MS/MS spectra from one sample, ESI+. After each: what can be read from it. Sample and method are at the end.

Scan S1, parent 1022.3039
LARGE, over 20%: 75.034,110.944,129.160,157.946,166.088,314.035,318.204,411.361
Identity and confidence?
No annotation.

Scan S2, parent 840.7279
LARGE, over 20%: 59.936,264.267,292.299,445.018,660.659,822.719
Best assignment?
Level 3: HexCer 44:1;O2 | C50H97NO8 | [M+H]+.
Peak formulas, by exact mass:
  264.267 = C18H34N+
  292.299 = C20H38N+
  822.719 = C50H96NO7+

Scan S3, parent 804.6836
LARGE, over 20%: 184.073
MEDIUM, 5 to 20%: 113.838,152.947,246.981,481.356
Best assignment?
Lipid: PC O-38:0 (C46H94NO7P, [M+H]+). Only the total of carbons and double bonds is known.
Peak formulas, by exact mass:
  184.073 = C5H15NO4P+

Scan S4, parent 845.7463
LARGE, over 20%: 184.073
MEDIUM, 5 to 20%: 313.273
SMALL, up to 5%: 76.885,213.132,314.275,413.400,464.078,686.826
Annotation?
SM 44:0;O2, C49H101N2O6P, [M+H]+; sphingomyelin by its class-specific fragments.
Peak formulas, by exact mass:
  184.073 = C5H15NO4P+
  313.273 = C19H37O3+

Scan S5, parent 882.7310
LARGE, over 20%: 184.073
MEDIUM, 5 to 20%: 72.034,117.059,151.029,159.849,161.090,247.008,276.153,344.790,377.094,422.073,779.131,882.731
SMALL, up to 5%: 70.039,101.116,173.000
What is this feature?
Level 3: PC O-44:3 | C52H100NO7P | [M+H]+. Sum composition; the individual chains are not resolved.
Peak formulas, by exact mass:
  173.000 = C6H6O4P+
  184.073 = C5H15NO4P+
  882.731 = C52H101NO7P+ (precursor)

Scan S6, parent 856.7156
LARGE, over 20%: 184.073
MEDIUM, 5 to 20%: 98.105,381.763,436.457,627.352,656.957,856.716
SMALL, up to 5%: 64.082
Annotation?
[M+H]+ of PC O-42:2, C50H98NO7P (rule-based lipid annotation).
Peak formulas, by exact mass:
  184.073 = C5H15NO4P+
  856.716 = C50H99NO7P+ (precursor)

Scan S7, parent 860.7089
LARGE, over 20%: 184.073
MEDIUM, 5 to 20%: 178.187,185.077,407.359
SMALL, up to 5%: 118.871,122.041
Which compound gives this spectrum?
PC 41:0, C49H98NO8P, [M+H]+; phosphatidylcholine by its class-specific fragments. Only the total of carbons and double bonds is known.
Peak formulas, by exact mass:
  184.073 = C5H15NO4P+

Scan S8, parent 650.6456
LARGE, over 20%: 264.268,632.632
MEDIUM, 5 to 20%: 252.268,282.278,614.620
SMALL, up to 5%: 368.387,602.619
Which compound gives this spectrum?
Level 3: Cer 18:1;O2/24:0 | C42H83NO3 | [M+H]+. Double-bond positions are not determined.
Peak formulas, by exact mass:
  252.268 = C17H34N+
  264.268 = C18H34N+
  282.278 = C18H36NO+
  614.620 = C42H80NO+
  632.632 = C42H82NO2+

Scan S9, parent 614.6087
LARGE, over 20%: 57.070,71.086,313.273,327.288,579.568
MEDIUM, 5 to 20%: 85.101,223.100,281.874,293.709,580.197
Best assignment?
Likely formula C38H76O4 ([M+NH4]+, ion C38H80NO4+). Class: Glycerolipids. Estimated probability 0.97.
Peak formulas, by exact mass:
  57.070 = C4H9+
  71.086 = C5H11+
  85.101 = C6H13+
  313.273 = C19H37O3+
  327.288 = C20H39O3+
  579.568 = C38H75O3+

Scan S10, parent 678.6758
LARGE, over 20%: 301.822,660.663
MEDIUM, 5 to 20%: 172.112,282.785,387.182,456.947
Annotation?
The ion is C44H88NO3+. Estimated probability 0.97.
Peak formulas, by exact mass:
  660.663 = C44H86NO2+

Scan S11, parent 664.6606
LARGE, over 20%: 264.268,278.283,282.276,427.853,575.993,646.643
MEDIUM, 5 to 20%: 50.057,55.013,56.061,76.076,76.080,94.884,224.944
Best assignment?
Level 3: Cer 43:1;O2 | C43H85NO3 | [M+H]+.
Peak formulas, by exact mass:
  76.076 = C3H10NO+
  264.268 = C18H34N+
  278.283 = C19H36N+

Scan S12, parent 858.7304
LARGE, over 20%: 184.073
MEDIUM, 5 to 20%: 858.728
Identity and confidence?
[M+H]+ of PC O-42:1, C50H100NO7P. Estimated probability 1.00.
Peak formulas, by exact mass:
  184.073 = C5H15NO4P+
  858.728 = C50H101NO7P+ (precursor)

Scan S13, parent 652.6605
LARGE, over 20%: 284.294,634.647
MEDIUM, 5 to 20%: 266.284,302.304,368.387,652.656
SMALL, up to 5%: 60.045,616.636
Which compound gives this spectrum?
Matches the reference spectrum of Cer 42:0;O2: C42H85NO3, ion [M+H]+. Only the total of carbons and double bonds is known. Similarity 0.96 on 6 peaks.
Peak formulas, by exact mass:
  266.284 = C18H36N+
  284.294 = C18H38NO+
  302.304 = C18H40NO2+
  368.387 = C24H50NO+
  616.636 = C42H82NO+
  634.647 = C42H84NO2+
  652.656 = C42H86NO3+ (precursor)

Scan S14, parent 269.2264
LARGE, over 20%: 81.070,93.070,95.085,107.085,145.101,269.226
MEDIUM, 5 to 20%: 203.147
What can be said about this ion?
The ion is C20H29+. Estimated probability 1.00.
Peak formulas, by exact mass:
  81.070 = C6H9+
  93.070 = C7H9+
  95.085 = C7H11+
  107.085 = C8H11+
  145.101 = C11H13+
  269.226 = C20H29+ (precursor)

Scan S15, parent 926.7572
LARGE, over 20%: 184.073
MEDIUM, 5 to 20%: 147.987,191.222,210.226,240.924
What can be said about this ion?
phosphatidylcholine; PC 46:2; C54H104NO8P; [M+H]+.
Peak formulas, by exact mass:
  184.073 = C5H15NO4P+

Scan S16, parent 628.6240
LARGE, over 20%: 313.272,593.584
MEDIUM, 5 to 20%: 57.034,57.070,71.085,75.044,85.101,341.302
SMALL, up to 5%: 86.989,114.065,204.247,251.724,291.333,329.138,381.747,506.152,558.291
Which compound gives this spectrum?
Likely formula C39H78O4 ([M+NH4]+, ion C39H82NO4+). Estimated probability 0.98.
Peak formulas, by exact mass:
  57.034 = C3H5O+
  57.070 = C4H9+
  71.085 = C5H11+
  75.044 = C3H7O2+
  85.101 = C6H13+
  313.272 = C19H37O3+
  593.584 = C39H77O3+

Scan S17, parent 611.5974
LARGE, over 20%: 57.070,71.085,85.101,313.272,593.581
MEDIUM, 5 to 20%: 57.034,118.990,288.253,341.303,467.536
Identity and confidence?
The ion is C39H79O4+. Estimated probability 1.00.
Peak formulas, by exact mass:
  57.034 = C3H5O+
  57.070 = C4H9+
  71.085 = C5H11+
  85.101 = C6H13+
  313.272 = C19H37O3+
  341.303 = C21H41O3+

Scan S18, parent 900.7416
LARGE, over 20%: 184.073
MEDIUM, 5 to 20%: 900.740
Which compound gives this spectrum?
Likely formula C52H102NO8P ([M+H]+, ion C52H103NO8P+). Estimated probability 1.00.
Peak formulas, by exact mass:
  184.073 = C5H15NO4P+
  900.740 = C52H103NO8P+ (precursor)

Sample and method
Organism: Homo sapiens
Acquired on: Thermo Q Exactive Orbitrap
Study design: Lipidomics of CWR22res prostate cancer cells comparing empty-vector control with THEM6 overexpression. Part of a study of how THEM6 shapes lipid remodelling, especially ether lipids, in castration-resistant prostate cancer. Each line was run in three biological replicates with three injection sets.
Genotype: empty vector control
Extract: butanol-methanol 1:1
Material: prostate cancer cells
Strain: CWR22res
This injection: condition: CWR22res_EV
Data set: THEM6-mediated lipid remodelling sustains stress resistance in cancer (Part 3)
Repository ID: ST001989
